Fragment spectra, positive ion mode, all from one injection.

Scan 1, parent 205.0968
MZ 188.0703 INT 100 C11H10NO2+ loss of NH3
MZ 146.0598 INT 70 C9H8NO+ loss of C2H5NO
MZ 80.9483 INT 16
MZ 189.0739 INT 14
MZ 129.0547 INT 13
MZ 144.0805 INT 9 C10H10N+ loss of CH3NO2
MZ 147.0630 INT 8
MZ 163.9401 INT 7
MZ 90.9770 INT 6
MZ 116.0528 INT 6
Assignment: C11H12N2O2, seen as [M+H]+; assigned to Tryptophan, NC(Cc1c[nH]c2ccccc12)C(=O)O. Confidence 0.92. tR 68 s.
Structure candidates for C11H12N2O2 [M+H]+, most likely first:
  Tryptophan, NC(Cc1c[nH]c2ccccc12)C(=O)O: 0.92
  none of these: 0.08

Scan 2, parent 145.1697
MZ 100.1124 INT 100 C6H14N+ loss of C2H7N
MZ 122.0193 INT 28
MZ 121.9662 INT 18
MZ 84.9602 INT 14
MZ 123.9644 INT 10
MZ 128.0193 INT 8
MZ 118.9675 INT 7
MZ 100.0760 INT 7
MZ 101.1158 INT 6
MZ 72.0813 INT 5 C4H10N+ loss of C4H11N
Assignment: C8H21N2+; most likely C8H20N2 as [M+H]+. No structure assigned. Class: Organonitrogen compounds. Confidence 0.92. tR 119 s.

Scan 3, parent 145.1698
MZ 100.1123 INT 100 C6H14N+ loss of C2H7N
MZ 121.9662 INT 24
MZ 122.0193 INT 15
MZ 84.9601 INT 14
MZ 101.1157 INT 10
MZ 127.1117 INT 9
MZ 123.9645 INT 8
MZ 72.0813 INT 7 C4H10N+ loss of C4H11N
MZ 58.0659 INT 7 C3H8N+ loss of C5H13N
MZ 100.0759 INT 6
Assignment: C8H21N2+; most likely C8H20N2 as [M+H]+. No structure assigned. Confidence 0.91. tR 147 s.
Structure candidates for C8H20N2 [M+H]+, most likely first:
  N,N'-diethylbutane-1,4-diamine, CCNCCCCNCC: 0.27
  none of these: 0.73

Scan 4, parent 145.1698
MZ 100.1123 INT 100 C6H14N+ loss of C2H7N
MZ 121.9661 INT 22
MZ 122.0192 INT 14
MZ 123.9644 INT 11
MZ 101.1156 INT 10
MZ 84.9600 INT 8
MZ 71.0497 INT 8
MZ 103.9559 INT 5
MZ 100.0759 INT 5
MZ 127.1118 INT 5
Assignment: C8H21N2+; most likely C8H20N2 as [M+H]+. No structure assigned. Class: Organonitrogen compounds. Confidence 0.91. tR 158 s.
Structure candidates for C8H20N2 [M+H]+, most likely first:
  N,N'-diethylbutane-1,4-diamine, CCNCCCCNCC: 0.27
  none of these: 0.73

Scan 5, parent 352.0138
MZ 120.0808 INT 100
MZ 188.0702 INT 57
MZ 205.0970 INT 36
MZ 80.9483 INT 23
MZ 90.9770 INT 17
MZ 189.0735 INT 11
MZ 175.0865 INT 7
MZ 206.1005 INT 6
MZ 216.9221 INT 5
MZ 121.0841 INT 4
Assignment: No confident match or formula. tR 171 s.

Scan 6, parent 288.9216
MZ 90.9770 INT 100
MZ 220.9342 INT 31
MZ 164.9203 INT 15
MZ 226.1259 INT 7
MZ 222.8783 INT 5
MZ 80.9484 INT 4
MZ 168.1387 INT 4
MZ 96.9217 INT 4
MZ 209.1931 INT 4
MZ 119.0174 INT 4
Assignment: No confident match or formula. tR 176 s.

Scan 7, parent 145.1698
MZ 100.1123 INT 100 C6H14N+ loss of C2H7N
MZ 121.9661 INT 28
MZ 123.9643 INT 16
MZ 122.0192 INT 14
MZ 101.1156 INT 11
MZ 103.9558 INT 9
MZ 100.0761 INT 6
MZ 84.9603 INT 6
MZ 58.0659 INT 5 C3H8N+ loss of C5H13N
MZ 72.0813 INT 5 C4H10N+ loss of C4H11N
Assignment: C8H21N2+; most likely C8H20N2 as [M+H]+. No structure assigned. Confidence 0.91. tR 179 s.
Structure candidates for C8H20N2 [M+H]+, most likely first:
  N,N'-diethylbutane-1,4-diamine, CCNCCCCNCC: 0.27
  none of these: 0.73

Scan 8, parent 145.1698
MZ 100.1124 INT 100 C6H14N+ loss of C2H7N
MZ 121.9662 INT 33
MZ 123.9642 INT 14
MZ 101.1156 INT 10
MZ 122.0191 INT 8
MZ 58.0658 INT 8 C3H8N+ loss of C5H13N
MZ 103.9558 INT 7
MZ 72.0814 INT 7 C4H10N+ loss of C4H11N
MZ 84.9603 INT 6
MZ 100.0760 INT 5
Assignment: C8H21N2+; most likely C8H20N2 as [M+H]+. No structure assigned. Confidence 0.91. tR 191 s.
Structure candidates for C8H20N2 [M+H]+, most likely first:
  N,N'-diethylbutane-1,4-diamine, CCNCCCCNCC: 0.27
  none of these: 0.73

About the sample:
Species: Homo sapiens
Mass spectrometer: Q Exactive
Material: blood plasma
Study: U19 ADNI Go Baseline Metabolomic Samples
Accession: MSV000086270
